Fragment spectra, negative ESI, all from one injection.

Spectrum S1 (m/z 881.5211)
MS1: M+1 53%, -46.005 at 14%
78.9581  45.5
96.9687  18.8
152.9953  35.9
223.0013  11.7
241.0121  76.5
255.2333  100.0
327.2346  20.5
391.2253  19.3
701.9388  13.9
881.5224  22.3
phosphatidylinositol; PI 16:0_22:6; C47H79O13P; [M-H]-. RT 9.0 min.
Peak assignments: 223.0013 = C6H8O7P-; 241.0121 = C6H10O8P-; 255.2333 = C16H31O2-; 327.2346 = C22H31O2-; 391.2253 = C19H36O6P-; 881.5224 = C47H78O13P- precursor

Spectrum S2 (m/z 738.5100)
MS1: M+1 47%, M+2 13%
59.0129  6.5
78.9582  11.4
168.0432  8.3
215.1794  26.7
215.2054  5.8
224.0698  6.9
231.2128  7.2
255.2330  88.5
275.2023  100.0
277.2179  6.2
Likely formula C41H74NO8P ([M-H]-, ion C41H73NO8P-). Class: Glycerophospholipids. RT 9.0 min.
Peak assignments: 168.0432 = C4H11NO4P-; 224.0698 = C7H15NO5P-; 231.2128 = C17H27-; 255.2330 = C16H31O2-; 275.2023 = C18H27O2-; 277.2179 = C18H29O2-
Possible structures for C41H74NO8P [M-H]- (probability): CCC=CCC=CCC=CCC=CCCCCC(=O)OC(COC(=O)CCCCCCCCCCCCCCC)COP(=O)(O)OCCN(C)C 20%; CCC=CCC=CCC=CCC=CCCCCC(=O)OCC(COP(=O)(O)OCCN(C)C)OC(=O)CCCCCCCCCCCCCCC 19%; not listed 61%

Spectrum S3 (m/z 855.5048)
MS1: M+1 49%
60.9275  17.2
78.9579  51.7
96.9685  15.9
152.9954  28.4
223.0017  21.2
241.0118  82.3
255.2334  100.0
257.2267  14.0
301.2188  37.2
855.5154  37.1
[M-H]- of PI 16:0_20:5, C45H77O13P (rule-based lipid annotation). RT 8.5 min.
Peak assignments: 223.0017 = C6H8O7P-; 241.0118 = C6H10O8P-; 255.2334 = C16H31O2-; 301.2188 = C20H29O2-; 855.5154 = C45H76O13P- precursor

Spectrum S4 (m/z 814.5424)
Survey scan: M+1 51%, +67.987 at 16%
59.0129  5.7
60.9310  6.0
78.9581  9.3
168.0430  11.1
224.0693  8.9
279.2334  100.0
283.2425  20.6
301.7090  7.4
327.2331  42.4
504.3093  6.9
Likely formula C47H78NO8P ([M-H]-, ion C47H77NO8P-). Class: Glycerophospholipids. RT 8.9 min.
Peak assignments: 168.0430 = C4H11NO4P-; 224.0693 = C7H15NO5P-; 279.2334 = C18H31O2-; 504.3093 = C25H47NO7P-
Possible structures for C47H78NO8P [M-H]- (probability): CCC=CCC=CCC=CCC=CCC=CCC=CCCC(=O)OC(COC(=O)CCCCCCCC=CCC=CCCCCC)COP(=O)(O)OCCN(C)C 30%; CCC=CCC=CCC=CCC=CCC=CCC=CCCC(=O)OCC(COP(=O)(O)OCCN(C)C)OC(=O)CCCCCCCC=CCC=CCCCCC 29%; CCC=CCC=CCC=CCC=CCC=CCCCC(=O)OCC(COP(=O)(O)OCCN(C)C)OC(=O)CCCCCCC=CCC=CCC=CCCCCC 4%; not listed 37%

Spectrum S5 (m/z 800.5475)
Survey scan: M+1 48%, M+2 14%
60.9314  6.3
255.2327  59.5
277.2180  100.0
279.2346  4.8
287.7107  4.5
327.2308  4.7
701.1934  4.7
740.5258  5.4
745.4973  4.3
[M+HCOO]- of PC 16:0_18:3, C42H78NO8P (rule-based lipid annotation). Double-bond positions are not determined. RT 9.5 min.
Peak assignments: 277.2180 = C18H29O2-; 279.2346 = C18H31O2-; 327.2308 = C15H36O5P-; 740.5258 = C41H75NO8P-

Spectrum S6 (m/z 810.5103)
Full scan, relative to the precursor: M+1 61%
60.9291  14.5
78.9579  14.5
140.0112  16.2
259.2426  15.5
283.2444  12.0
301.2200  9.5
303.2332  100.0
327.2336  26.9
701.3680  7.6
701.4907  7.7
Level 3: PE 20:4_22:6 | C47H74NO8P | [M-H]-. RT 8.9 min.
Peak assignments: 140.0112 = C6H4O4-•; 283.2444 = C21H31-; 303.2332 = C20H31O2-; 327.2336 = C22H31O2-

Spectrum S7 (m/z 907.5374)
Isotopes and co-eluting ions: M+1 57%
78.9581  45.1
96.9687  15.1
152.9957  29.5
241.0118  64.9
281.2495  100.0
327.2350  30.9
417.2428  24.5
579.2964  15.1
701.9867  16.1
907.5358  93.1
phosphatidylinositol; PI 18:1_22:6; C49H81O13P; [M-H]-. RT 9.1 min.
Peak assignments: 152.9957 = C3H6O5P-; 241.0118 = C6H10O8P-; 281.2495 = C18H33O2-; 327.2350 = C22H31O2-; 417.2428 = C21H38O6P-; 579.2964 = C27H48O11P-; 907.5358 = C49H80O13P- precursor

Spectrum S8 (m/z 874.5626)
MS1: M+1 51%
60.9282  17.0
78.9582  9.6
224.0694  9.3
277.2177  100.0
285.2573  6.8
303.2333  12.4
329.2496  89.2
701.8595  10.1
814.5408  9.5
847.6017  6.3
PC 18:3_22:5, C48H80NO8P, [M+HCOO]-; phosphatidylcholine by its class-specific fragments. Chain lengths come from the fragments; sn-positions and double-bond positions are open. RT 8.5 min.
Peak assignments: 224.0694 = C7H15NO5P-; 277.2177 = C18H29O2-; 303.2333 = C20H31O2-; 329.2496 = C22H33O2-; 814.5408 = C47H77NO8P-

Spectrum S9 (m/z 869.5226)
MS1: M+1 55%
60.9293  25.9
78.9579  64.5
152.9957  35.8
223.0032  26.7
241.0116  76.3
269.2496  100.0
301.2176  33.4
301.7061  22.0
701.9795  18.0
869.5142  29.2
Fragments are those of a phosphatidylinositol. Mass fits PI 17:0_20:5, C46H79O13P, as [M-H]-. RT 9.0 min.
Peak assignments: 152.9957 = C3H6O5P-; 223.0032 = C6H8O7P-; 269.2496 = C17H33O2-; 301.2176 = C20H29O2-; 869.5142 = C46H78O13P- precursor

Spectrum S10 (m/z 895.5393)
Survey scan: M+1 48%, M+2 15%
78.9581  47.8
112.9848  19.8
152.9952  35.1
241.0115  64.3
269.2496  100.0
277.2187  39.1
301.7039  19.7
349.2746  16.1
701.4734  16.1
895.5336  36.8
[M-H]- of PI 39:6, C48H81O13P (rule-based lipid annotation). RT 9.4 min.
Peak assignments: 269.2496 = C17H33O2-; 277.2187 = C18H29O2-; 349.2746 = C22H37O3-; 701.4734 = C45H66O4P-; 895.5336 = C48H80O13P- precursor

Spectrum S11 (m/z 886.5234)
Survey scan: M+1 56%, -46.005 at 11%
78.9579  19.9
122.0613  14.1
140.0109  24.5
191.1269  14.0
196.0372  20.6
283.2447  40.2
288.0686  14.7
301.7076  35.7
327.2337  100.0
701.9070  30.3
The ion is C47H76F3NO9P-. Class: Glycerophospholipids. This ion alone may not settle the call. RT 8.6 min.
Peak assignments: 122.0613 = C7H8NO-; 191.1269 = C10H17F2O-; 196.0372 = C3H10F3NO3P-; 327.2337 = C22H31O2-

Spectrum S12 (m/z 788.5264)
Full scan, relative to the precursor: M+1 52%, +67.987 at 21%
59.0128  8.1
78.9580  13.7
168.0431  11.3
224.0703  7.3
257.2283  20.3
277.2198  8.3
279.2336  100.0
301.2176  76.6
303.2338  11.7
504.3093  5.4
Likely formula C45H76NO8P ([M-H]-, ion C45H75NO8P-). Class: Glycerophospholipids. RT 8.6 min.
Peak assignments: 168.0431 = C4H11NO4P-; 224.0703 = C7H15NO5P-; 257.2283 = C19H29-; 279.2336 = C18H31O2-; 301.2176 = C20H29O2-; 303.2338 = C20H31O2-; 504.3093 = C25H47NO7P-
Possible structures for C45H76NO8P [M-H]- (probability): CCC=CCC=CCC=CCC=CCC=CCCCC(=O)OC(COC(=O)CCCCCCCC=CCC=CCCCCC)COP(=O)(O)OCCN(C)C 30%; CCC=CCC=CCC=CCC=CCC=CCCCC(=O)OCC(COP(=O)(O)OCCN(C)C)OC(=O)CCCCCCCC=CCC=CCCCCC 27%; not listed 43%

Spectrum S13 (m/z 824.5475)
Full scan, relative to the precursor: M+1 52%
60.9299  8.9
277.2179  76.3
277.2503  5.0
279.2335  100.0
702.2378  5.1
Likely formula C44H78NO8P ([M+HCOO]-, ion C45H79NO10P-). Class: Glycerophospholipids. RT 8.7 min.
Peak assignments: 277.2179 = C18H29O2-; 279.2335 = C18H31O2-

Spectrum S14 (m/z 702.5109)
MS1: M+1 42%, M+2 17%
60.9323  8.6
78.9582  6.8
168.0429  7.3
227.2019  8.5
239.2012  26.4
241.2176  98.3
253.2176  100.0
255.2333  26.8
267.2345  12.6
Likely formula C38H74NO8P ([M-H]-, ion C38H73NO8P-). Class: Glycerophospholipids. RT 9.5 min.
Peak assignments: 168.0429 = C4H11NO4P-; 227.2019 = C14H27O2-; 241.2176 = C15H29O2-; 253.2176 = C16H29O2-; 255.2333 = C16H31O2-; 267.2345 = C17H31O2-
Possible structures for C38H74NO8P [M-H]- (probability): CCCCCCC=CCCCCCCCC(=O)OC(COC(=O)CCCCCCCCCCCCCC)COP(=O)(O)OCCN(C)C 19%; CCCCCCC=CCCCCCCCC(=O)OCC(COP(=O)(O)OCCN(C)C)OC(=O)CCCCCCCCCCCCCC 11%; not listed 70%

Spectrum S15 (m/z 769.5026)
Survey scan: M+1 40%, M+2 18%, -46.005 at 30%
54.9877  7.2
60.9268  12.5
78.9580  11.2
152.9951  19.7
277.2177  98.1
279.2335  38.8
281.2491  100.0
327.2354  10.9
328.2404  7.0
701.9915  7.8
PG 36:4, C42H75O10P, [M-H]-; phosphatidylglycerol (or its isomer BMP) by its class-specific fragments. RT 8.9 min.
Peak assignments: 277.2177 = C18H29O2-; 279.2335 = C18H31O2-; 281.2491 = C18H33O2-; 327.2354 = C22H31O2-

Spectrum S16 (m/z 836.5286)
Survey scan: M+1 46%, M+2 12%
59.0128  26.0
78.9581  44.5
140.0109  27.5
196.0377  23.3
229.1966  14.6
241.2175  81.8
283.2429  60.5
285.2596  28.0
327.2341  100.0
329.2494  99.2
Head-group and chain ions give phosphatidylethanolamine: PE 22:5_22:6, C49H76NO8P, [M-H]-. RT 9.2 min.
Peak assignments: 196.0377 = C9H8O5-•; 229.1966 = C17H25-; 241.2175 = C15H29O2-; 285.2596 = C21H33-; 327.2341 = C22H31O2-; 329.2494 = C22H33O2-

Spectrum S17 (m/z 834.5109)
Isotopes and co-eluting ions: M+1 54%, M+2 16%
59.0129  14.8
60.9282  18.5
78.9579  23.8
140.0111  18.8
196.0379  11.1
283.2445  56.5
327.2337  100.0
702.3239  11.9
phosphatidylethanolamine; PE 22:6_22:6; C49H74NO8P; [M-H]-. RT 8.7 min.
Peak assignments: 140.0111 = C6H4O4-•; 196.0379 = C5H11NO5P-; 283.2445 = C21H31-; 327.2337 = C22H31O2-

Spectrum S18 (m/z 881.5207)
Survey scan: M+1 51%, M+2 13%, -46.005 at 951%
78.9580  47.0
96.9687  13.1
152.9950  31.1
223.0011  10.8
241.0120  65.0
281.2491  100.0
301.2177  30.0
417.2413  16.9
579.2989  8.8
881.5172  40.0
[M-H]- of PI 18:1_20:5, C47H79O13P (rule-based lipid annotation). RT 8.6 min.
Peak assignments: 241.0120 = C6H10O8P-; 281.2491 = C18H33O2-; 301.2177 = C20H29O2-; 417.2413 = C21H38O6P-; 881.5172 = C47H78O13P- precursor

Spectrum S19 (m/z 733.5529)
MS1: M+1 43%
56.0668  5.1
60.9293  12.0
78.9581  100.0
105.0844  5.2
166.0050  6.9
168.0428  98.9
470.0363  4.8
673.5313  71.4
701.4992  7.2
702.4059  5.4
Fragments are those of a sphingomyelin. Mass fits SM 33:1;O2, C38H77N2O6P, as [M+HCOO]-. RT 9.4 min.
Peak assignments: 168.0428 = C4H11NO4P-; 673.5313 = C37H74N2O6P-

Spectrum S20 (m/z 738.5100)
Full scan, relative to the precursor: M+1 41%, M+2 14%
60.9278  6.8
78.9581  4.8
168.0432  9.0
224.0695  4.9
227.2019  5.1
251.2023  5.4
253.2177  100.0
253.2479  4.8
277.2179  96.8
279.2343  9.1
Likely formula C41H74NO8P ([M-H]-, ion C41H73NO8P-). Class: Glycerophospholipids. RT 8.6 min.
Peak assignments: 168.0432 = C4H11NO4P-; 224.0695 = C7H15NO5P-; 227.2019 = C14H27O2-; 251.2023 = C16H27O2-; 253.2177 = C16H29O2-; 277.2179 = C18H29O2-; 279.2343 = C18H31O2-
Possible structures for C41H74NO8P [M-H]- (probability): CCC=CCC=CCC=CCCCCCCCC(=O)OC(COC(=O)CCCCCCCC=CCCCCCC)COP(=O)(O)OCCN(C)C 23%; CCC=CCC=CCC=CCCCCCCCC(=O)OCC(COP(=O)(O)OCCN(C)C)OC(=O)CCCCCCCC=CCCCCCC 16%; not listed 61%

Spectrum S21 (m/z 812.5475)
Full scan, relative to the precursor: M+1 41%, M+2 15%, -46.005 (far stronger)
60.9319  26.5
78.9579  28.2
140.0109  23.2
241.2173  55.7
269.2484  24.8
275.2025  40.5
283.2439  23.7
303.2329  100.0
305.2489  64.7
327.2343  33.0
The ion is C44H79NO10P-. Class: Glycerophospholipids. This ion alone may not settle the call. RT 9.4 min.
Peak assignments: 241.2173 = C15H29O2-; 269.2484 = C17H33O2-; 275.2025 = C18H27O2-; 283.2439 = C21H31-; 303.2329 = C20H31O2-; 305.2489 = C20H33O2-; 327.2343 = C22H31O2-

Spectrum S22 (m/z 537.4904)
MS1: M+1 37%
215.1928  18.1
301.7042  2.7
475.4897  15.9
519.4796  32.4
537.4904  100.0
The ion is C34H65O4-. Class: Fatty Acyls. RT 8.6 min.
Peak assignments: 475.4897 = C33H63O-; 519.4796 = C34H63O3-; 537.4904 = C34H65O4- precursor
Possible structures for C34H66O4 [M-H]- (probability): 2-ethyl-2,3-dioctylhexadecanedioic acid, CCCCCCCCC(CCCCCCCCCCCCC(=O)O)C(CC)(CCCCCCCC)C(=O)O 13%; 4-ethyl-2,2-dioctylhexadecanedioic acid, CCCCCCCCC(CCCCCCCC)(CC(CC)CCCCCCCCCCCC(=O)O)C(=O)O 5%; not listed 82%

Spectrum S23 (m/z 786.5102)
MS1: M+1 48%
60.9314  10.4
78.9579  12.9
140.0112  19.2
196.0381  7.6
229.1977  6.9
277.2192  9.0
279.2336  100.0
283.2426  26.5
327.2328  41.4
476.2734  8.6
[M-H]- of PE 18:2_22:6, C45H74NO8P (rule-based lipid annotation). Double-bond positions are not determined. RT 9.1 min.
Peak assignments: 140.0112 = C6H4O4-•; 196.0381 = C5H11NO5P-; 229.1977 = C17H25-; 277.2192 = C18H29O2-; 279.2336 = C18H31O2-

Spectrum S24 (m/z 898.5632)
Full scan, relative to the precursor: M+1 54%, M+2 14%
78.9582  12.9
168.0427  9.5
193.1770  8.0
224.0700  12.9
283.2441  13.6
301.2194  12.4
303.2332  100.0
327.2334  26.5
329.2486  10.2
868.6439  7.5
[M+HCOO]- of PC 42:10, C50H80NO8P. RT 8.7 min.
Peak assignments: 224.0700 = C7H15NO5P-; 283.2441 = C21H31-; 301.2194 = C20H29O2-; 303.2332 = C20H31O2-; 327.2334 = C22H31O2-; 329.2486 = C22H33O2-

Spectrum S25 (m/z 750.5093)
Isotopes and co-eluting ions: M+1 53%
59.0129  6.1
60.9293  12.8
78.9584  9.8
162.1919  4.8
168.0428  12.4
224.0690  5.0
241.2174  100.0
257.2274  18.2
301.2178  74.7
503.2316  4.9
Likely formula C42H74NO8P ([M-H]-, ion C42H73NO8P-). Class: Glycerophospholipids. RT 8.7 min.
Peak assignments: 78.9584 = O3P-; 168.0428 = C4H11NO4P-; 241.2174 = C15H29O2-; 257.2274 = C19H29-; 301.2178 = C20H29O2-
Possible structures for C42H74NO8P [M-H]- (probability): PE-NMe2(15:0/20:5(5Z,8Z,11Z,14Z,17Z)), CCC=CCC=CCC=CCC=CCC=CCCCC(=O)OC(COC(=O)CCCCCCCCCCCCCC)COP(=O)(O)OCCN(C)C 24%; PE-NMe2(20:5(5Z,8Z,11Z,14Z,17Z)/15:0), CCC=CCC=CCC=CCC=CCC=CCCCC(=O)OCC(COP(=O)(O)OCCN(C)C)OC(=O)CCCCCCCCCCCCCC 23%; not listed 53%

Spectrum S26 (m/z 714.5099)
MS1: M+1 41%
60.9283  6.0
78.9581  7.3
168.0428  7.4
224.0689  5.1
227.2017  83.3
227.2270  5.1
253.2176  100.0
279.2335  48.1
Likely formula C39H74NO8P ([M-H]-, ion C39H73NO8P-). Class: Glycerophospholipids. RT 9.0 min.
Peak assignments: 168.0428 = C4H11NO4P-; 227.2017 = C14H27O2-; 253.2176 = C16H29O2-; 279.2335 = C18H31O2-
Possible structures for C39H74NO8P [M-H]- (probability): CCCCCCC=CCCCCCCCC(=O)OCC(COP(=O)(O)OCCN(C)C)OC(=O)CCCCCCCC=CCCCCCC 22%; not listed 78%

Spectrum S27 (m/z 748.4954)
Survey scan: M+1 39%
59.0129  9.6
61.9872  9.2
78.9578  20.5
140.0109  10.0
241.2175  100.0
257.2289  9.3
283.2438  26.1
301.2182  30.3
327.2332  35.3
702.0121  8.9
Lipid: PE 15:0_22:6 (C42H72NO8P, [M-H]-). RT 9.3 min.
Peak assignments: 241.2175 = C15H29O2-; 257.2289 = C19H29-; 283.2438 = C21H31-; 301.2182 = C20H29O2-

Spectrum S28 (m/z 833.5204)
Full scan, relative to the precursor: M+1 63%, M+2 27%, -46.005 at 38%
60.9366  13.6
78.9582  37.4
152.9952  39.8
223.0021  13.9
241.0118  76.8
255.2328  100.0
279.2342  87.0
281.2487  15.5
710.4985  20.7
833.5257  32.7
PI 16:0_18:2, C43H79O13P, [M-H]-; phosphatidylinositol by its class-specific fragments. RT 9.4 min.
Peak assignments: 223.0021 = C6H8O7P-; 241.0118 = C6H10O8P-; 255.2328 = C16H31O2-; 279.2342 = C18H31O2-; 281.2487 = C18H33O2-; 710.4985 = C40H70O10-•; 833.5257 = C43H78O13P- precursor

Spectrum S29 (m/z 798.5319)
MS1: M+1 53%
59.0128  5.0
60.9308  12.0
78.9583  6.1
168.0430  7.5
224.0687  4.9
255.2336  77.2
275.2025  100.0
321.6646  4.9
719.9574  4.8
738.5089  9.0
Fragments are those of a phosphatidylcholine. Mass fits PC 16:0_18:4, C42H76NO8P, as [M+HCOO]-. RT 8.9 min.
Peak assignments: 168.0430 = C4H11NO4P-; 255.2336 = C16H31O2-; 275.2025 = C18H27O2-; 738.5089 = C41H73NO8P-

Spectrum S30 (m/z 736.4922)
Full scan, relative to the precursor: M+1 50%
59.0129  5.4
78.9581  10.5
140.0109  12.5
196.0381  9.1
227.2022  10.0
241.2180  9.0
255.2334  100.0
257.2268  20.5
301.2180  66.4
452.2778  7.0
phosphatidylethanolamine; PE 16:0_20:5; C41H72NO8P; [M-H]-. RT 9.4 min.
Peak assignments: 196.0381 = C5H11NO5P-; 227.2022 = C14H27O2-; 241.2180 = C15H29O2-; 255.2334 = C16H31O2-; 301.2180 = C20H29O2-

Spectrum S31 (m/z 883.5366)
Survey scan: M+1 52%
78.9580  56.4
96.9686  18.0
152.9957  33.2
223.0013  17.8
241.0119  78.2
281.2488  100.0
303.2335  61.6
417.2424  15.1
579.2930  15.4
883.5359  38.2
Lipid: PI 18:1_20:4 (C47H81O13P, [M-H]-). Double-bond positions are not determined. RT 9.2 min.
Peak assignments: 152.9957 = C3H6O5P-; 223.0013 = C6H8O7P-; 241.0119 = C6H10O8P-; 281.2488 = C18H33O2-; 303.2335 = C20H31O2-; 417.2424 = C21H38O6P-; 883.5359 = C47H80O13P- precursor

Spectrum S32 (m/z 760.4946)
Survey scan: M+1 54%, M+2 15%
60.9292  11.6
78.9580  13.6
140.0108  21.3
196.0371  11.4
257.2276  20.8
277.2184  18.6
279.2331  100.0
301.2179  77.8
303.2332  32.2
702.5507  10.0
Likely formula C43H72NO8P ([M-H]-, ion C43H71NO8P-). Class: Glycerophospholipids. RT 8.8 min.
Peak assignments: 257.2276 = C19H29-; 277.2184 = C18H29O2-; 279.2331 = C18H31O2-; 301.2179 = C20H29O2-; 303.2332 = C20H31O2-

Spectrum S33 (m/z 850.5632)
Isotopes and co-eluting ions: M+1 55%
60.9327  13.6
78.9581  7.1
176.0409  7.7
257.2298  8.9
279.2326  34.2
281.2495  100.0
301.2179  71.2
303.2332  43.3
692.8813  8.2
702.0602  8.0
Likely formula C46H80NO8P ([M+HCOO]-, ion C47H81NO10P-). Class: Glycerophospholipids. RT 9.2 min.
Peak assignments: 281.2495 = C18H33O2-; 301.2179 = C20H29O2-; 303.2332 = C20H31O2-

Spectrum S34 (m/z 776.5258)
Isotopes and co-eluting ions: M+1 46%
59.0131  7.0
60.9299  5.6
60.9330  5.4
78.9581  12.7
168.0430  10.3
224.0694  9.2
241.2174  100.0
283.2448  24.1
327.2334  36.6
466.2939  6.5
Likely formula C44H76NO8P ([M-H]-, ion C44H75NO8P-). Class: Glycerophospholipids. RT 9.2 min.
Peak assignments: 168.0430 = C4H11NO4P-; 224.0694 = C7H15NO5P-; 241.2174 = C15H29O2-; 283.2448 = C21H31-; 327.2334 = C22H31O2-; 466.2939 = C22H45NO7P-
Possible structures for C44H76NO8P [M-H]- (probability): CCC=CCC=CCC=CCC=CCC=CCC=CCCC(=O)OCC(COP(=O)(O)OCCN(C)C)OC(=O)CCCCCCCCCCCCCC 18%; CCC=CCC=CCC=CCC=CCC=CCC=CCCC(=O)OC(COC(=O)CCCCCCCCCCCCCC)COP(=O)(O)OCCN(C)C 17%; not listed 65%

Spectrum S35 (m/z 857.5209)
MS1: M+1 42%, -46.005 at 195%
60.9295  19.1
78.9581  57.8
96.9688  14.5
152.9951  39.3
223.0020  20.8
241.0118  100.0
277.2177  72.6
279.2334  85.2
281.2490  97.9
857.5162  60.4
Level 3: PI 36:4 | C45H79O13P | [M-H]-. RT 8.7 min.
Peak assignments: 223.0020 = C6H8O7P-; 241.0118 = C6H10O8P-; 277.2177 = C18H29O2-; 279.2334 = C18H31O2-; 281.2490 = C18H33O2-; 857.5162 = C45H78O13P- precursor

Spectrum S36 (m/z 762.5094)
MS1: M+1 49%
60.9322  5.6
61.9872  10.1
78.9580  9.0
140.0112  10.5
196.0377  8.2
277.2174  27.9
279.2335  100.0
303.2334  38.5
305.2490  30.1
Fragments are those of a phosphatidylethanolamine. Mass fits PE 38:6, C43H74NO8P, as [M-H]-. RT 9.2 min.
Peak assignments: 140.0112 = C6H4O4-•; 277.2174 = C18H29O2-; 279.2335 = C18H31O2-; 303.2334 = C20H31O2-; 305.2490 = C20H33O2-

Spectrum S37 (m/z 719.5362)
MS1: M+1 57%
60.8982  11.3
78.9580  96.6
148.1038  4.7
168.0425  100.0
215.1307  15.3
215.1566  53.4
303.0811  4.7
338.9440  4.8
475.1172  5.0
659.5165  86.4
[M+HCOO]- of SM 32:1;O2, C37H75N2O6P (rule-based lipid annotation). RT 8.9 min.
Peak assignments: 168.0425 = C8H8O4-•; 215.1307 = C11H19O4-; 215.1566 = C14H19N2-; 303.0811 = C16H16O4P-; 659.5165 = C36H72N2O6P-

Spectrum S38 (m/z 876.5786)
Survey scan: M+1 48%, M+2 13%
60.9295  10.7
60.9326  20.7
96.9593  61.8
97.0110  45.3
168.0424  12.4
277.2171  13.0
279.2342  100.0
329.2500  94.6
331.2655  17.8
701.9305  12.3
Lipid: PC 18:2_22:5 (C48H82NO8P, [M+HCOO]-). Double-bond positions are not determined. RT 9.2 min.
Peak assignments: 277.2171 = C18H29O2-; 279.2342 = C18H31O2-; 329.2500 = C22H33O2-; 331.2655 = C22H35O2-

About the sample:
Sample origin: Danio rerio
Acquired on: Thermo Q Exactive HF-X Orbitrap
Study design: Lipidomics of skeletal muscle from zebrafish lacking Tango2, a gene mutated in human episodic rhabdomyolysis, compared with wild-type siblings. The study asks how Tango2 deficiency alters glycerolipid composition at the basal state.
Time: 4 weeks
Method: reversed phase C18, positive/negative switching, lipidomics
Genotype: wild type
Material: muscle
Sample: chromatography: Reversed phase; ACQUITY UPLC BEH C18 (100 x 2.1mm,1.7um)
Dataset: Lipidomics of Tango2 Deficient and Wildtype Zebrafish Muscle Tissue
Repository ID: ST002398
